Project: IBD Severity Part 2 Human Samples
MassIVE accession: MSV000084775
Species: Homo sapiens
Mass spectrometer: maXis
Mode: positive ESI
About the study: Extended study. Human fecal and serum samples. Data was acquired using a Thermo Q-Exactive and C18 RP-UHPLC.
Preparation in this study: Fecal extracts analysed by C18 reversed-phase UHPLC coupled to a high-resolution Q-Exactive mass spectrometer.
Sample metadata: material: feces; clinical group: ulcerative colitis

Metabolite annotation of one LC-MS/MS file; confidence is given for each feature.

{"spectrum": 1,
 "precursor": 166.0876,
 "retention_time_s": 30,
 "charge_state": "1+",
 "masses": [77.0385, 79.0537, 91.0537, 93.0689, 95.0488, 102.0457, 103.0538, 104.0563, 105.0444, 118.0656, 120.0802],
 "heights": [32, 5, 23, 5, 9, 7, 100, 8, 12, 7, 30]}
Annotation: Level 2: Phenylalanine | C9H11NO2 | [M+H]+ | c1ccc(CC(N)C(=O)O)cc1 Stereochemistry is not determined.

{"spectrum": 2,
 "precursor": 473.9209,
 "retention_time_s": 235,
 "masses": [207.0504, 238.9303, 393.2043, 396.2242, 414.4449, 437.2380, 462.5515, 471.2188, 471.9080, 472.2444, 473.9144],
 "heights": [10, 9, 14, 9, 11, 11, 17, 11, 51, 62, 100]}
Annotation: No confident match or formula.

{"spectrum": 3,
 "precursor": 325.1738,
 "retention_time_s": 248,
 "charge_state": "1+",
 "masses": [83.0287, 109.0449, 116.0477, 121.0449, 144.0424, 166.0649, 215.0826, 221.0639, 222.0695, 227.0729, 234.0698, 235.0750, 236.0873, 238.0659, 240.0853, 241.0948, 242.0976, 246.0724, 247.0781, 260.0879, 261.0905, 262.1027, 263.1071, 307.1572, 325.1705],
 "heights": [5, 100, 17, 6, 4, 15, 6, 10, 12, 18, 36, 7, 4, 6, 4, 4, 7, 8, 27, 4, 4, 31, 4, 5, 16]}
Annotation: Level 2: Citalopram | C20H21FN2O | [M+H]+ | CN(C)CCCC1(c2ccc(F)cc2)OCc2cc(C#N)ccc21

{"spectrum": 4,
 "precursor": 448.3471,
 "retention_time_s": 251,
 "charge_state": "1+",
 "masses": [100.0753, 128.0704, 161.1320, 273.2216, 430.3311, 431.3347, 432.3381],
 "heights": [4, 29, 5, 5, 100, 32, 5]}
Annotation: Composition C27H46NO4+; not identified further. (p = 1.00)

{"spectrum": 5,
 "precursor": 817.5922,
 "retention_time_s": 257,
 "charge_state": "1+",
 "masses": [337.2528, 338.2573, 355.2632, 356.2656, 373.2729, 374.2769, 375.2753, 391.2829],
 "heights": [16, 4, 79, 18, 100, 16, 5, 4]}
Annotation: Composition C48H81O10+; not identified further. Likely class: Steroids and steroid derivatives. (p = 1.00).
Possible structures for C24H40O5 [2M+H]+ (probability): cholic acid, CC(CCC(=O)O)C1CCC2C3C(O)CC4CC(O)CCC4(C)C3CC(O)C12C, p=0.30; not listed, p=0.70

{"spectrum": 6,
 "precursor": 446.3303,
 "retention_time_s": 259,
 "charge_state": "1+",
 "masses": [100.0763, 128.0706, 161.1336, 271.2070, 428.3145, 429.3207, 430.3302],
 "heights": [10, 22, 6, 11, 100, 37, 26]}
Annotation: Composition C27H44NO4+; not identified further. (p = 1.00)

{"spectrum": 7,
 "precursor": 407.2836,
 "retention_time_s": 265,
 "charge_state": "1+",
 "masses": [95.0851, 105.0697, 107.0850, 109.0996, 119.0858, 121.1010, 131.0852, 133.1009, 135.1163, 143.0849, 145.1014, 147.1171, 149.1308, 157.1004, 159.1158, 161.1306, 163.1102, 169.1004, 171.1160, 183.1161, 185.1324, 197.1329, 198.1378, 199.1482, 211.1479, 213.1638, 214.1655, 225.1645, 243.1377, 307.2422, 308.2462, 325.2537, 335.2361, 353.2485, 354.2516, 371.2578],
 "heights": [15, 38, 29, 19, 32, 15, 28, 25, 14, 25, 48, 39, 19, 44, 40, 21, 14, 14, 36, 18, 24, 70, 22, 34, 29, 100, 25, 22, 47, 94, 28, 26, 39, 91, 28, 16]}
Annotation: 3-alpha-7-beta-12-keto, CC(CCC(=O)O)C1CCC2C3C(O)CC4CC(O)CCC4(C)C3CC(=O)C12C or a close isomer (C24H38O5, [M+H]+). (p = 0.93).
Possible structures for C24H38O5 [M+H]+ (probability): 3-alpha-7-beta-12-keto, CC(CCC(=O)O)C1CCC2C3C(O)CC4CC(O)CCC4(C)C3CC(=O)C12C, p=0.39; CC(CCC(=O)O)C1CC(=O)C2C3CCC4CC(O)CCC4(C)C3CC(O)C12C, p=0.03; not listed, p=0.58

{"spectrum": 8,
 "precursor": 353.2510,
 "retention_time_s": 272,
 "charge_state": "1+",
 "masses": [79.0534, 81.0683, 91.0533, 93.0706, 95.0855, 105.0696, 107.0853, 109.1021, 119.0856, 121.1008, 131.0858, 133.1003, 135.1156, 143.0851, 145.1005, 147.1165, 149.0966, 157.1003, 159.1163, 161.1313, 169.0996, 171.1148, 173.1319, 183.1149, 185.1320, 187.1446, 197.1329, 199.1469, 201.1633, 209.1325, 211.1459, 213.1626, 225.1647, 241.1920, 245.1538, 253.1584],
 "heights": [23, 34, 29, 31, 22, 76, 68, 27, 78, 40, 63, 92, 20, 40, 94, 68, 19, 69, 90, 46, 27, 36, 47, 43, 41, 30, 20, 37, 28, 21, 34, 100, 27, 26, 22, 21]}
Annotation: Composition C24H33O2+; not identified further. Another ion of the same compound would help confirm this. (p = 0.97)

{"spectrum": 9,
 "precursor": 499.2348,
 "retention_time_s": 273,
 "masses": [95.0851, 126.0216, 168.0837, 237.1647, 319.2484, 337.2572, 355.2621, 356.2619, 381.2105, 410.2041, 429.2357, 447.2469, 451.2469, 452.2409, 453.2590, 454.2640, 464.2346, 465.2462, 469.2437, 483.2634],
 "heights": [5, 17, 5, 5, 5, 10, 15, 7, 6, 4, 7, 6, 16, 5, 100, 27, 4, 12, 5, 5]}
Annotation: Unassigned.

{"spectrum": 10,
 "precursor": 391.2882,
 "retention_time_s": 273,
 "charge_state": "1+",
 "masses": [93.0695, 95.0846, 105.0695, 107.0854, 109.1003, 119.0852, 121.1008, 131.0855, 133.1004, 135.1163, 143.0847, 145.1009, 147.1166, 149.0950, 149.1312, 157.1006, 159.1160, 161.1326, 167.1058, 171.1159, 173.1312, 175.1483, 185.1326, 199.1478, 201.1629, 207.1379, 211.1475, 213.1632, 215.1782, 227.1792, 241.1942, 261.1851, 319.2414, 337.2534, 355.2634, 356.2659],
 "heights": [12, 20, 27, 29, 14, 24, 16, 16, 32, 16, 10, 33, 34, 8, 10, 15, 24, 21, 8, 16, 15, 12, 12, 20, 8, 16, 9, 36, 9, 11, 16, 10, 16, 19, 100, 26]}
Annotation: Composition C24H39O4+; not identified further. Likely class: Steroids and steroid derivatives. (p = 1.00)

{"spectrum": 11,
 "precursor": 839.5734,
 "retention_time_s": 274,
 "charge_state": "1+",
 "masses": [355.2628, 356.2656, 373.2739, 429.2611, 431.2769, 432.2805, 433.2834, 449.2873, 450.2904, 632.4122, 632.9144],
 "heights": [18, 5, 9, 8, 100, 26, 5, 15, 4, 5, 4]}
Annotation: Composition C48H80NaO10+; not identified further. (p = 1.00).
Possible structures for C24H40O5 [2M+Na]+ (probability): cholic acid, CC(CCC(=O)O)C1CCC2C3C(O)CC4CC(O)CCC4(C)C3CC(O)C12C, p=0.30; Muricholic acid, CC(CCC(=O)O)C1CCC2C3C(O)C(O)C4CC(O)CCC4(C)C3CCC12C, p=0.07; not listed, p=0.63

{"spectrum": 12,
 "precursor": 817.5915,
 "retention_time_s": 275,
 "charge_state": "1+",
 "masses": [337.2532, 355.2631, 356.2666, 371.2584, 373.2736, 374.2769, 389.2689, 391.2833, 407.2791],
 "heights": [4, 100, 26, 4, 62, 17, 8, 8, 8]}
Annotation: Composition C48H81O10+; not identified further. (p = 1.00).
Possible structures for C24H40O5 [2M+H]+ (probability): cholic acid, CC(CCC(=O)O)C1CCC2C3C(O)CC4CC(O)CCC4(C)C3CC(O)C12C, p=0.30; not listed, p=0.70

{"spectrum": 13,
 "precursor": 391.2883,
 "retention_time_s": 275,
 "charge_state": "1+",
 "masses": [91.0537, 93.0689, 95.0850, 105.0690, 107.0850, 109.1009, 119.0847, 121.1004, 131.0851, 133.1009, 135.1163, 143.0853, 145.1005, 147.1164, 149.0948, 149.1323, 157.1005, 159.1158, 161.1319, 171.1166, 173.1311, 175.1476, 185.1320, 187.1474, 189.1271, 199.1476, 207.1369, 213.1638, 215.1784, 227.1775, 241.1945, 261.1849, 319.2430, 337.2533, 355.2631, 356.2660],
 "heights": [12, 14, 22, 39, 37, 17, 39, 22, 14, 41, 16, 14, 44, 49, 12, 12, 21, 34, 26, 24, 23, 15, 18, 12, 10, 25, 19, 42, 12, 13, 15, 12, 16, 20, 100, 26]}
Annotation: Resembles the [M+H-H2O]+ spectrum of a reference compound (CC(CCC(=O)O)C1CCC2C3C(O)C(C)C4CC(O)CCC4(C)C3CC(O)C12C, m/z 405.2999); the precursor differs by -CH2. That gives C24H39O4+. The formula is firmer than the structure.

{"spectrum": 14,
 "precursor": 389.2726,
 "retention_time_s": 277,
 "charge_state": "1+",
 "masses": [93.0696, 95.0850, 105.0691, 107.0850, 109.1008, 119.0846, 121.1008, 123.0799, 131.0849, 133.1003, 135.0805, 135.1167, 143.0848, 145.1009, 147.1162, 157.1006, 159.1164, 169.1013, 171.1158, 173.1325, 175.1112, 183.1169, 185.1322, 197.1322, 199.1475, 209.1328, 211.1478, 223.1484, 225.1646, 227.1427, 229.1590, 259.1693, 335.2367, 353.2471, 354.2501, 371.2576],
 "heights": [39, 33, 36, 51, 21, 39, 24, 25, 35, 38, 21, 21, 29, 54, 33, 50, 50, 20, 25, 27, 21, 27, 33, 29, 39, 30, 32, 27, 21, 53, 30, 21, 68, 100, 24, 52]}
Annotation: Composition C24H37O4+; not identified further. (p = 1.00)

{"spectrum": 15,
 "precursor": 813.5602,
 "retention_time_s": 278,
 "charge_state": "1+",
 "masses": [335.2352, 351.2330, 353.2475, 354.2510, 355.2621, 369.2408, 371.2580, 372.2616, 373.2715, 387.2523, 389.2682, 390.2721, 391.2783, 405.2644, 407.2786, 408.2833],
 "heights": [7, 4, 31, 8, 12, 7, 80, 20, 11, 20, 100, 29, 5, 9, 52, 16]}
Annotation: Composition C48H77O10+; not identified further. (p = 1.00).
Possible structures for C24H38O5 [2M+H]+ (probability): 3-alpha-7-beta-12-keto, CC(CCC(=O)O)C1CCC2C3C(O)CC4CC(O)CCC4(C)C3CC(=O)C12C, p=0.30; not listed, p=0.70

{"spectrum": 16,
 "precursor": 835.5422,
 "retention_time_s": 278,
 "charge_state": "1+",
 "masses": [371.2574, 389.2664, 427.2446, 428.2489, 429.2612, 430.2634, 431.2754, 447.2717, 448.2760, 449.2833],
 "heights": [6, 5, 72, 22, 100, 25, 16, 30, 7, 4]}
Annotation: Composition C48H76NaO10+; not identified further. (p = 1.00).
Possible structures for C24H38O5 [2M+Na]+ (probability): 7-Ketodeoxycholic acid, CC(CCC(=O)O)C1CCC2C3C(=O)CC4CC(O)CCC4(C)C3CC(O)C12C, p=0.30; 3alpha,6beta,7beta-Trihydroxy-5beta-chol-22-en-24-oic Acid, CC(C=CC(=O)O)C1CCC2C3C(O)C(O)C4CC(O)CCC4(C)C3CCC12C, p=0.06; not listed, p=0.64

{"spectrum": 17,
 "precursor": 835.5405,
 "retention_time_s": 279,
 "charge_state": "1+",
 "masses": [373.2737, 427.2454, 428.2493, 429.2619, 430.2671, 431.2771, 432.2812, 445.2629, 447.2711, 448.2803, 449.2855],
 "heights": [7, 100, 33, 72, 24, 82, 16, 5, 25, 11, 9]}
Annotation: Composition C48H76NaO10+; not identified further. Likely class: Steroids and steroid derivatives. (p = 0.95)

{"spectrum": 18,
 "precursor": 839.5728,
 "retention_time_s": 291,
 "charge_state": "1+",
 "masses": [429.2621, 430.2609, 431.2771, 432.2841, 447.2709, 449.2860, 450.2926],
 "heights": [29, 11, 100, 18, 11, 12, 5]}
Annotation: Composition C48H80NaO10+; not identified further. Likely class: Steroids and steroid derivatives. (p = 1.00)
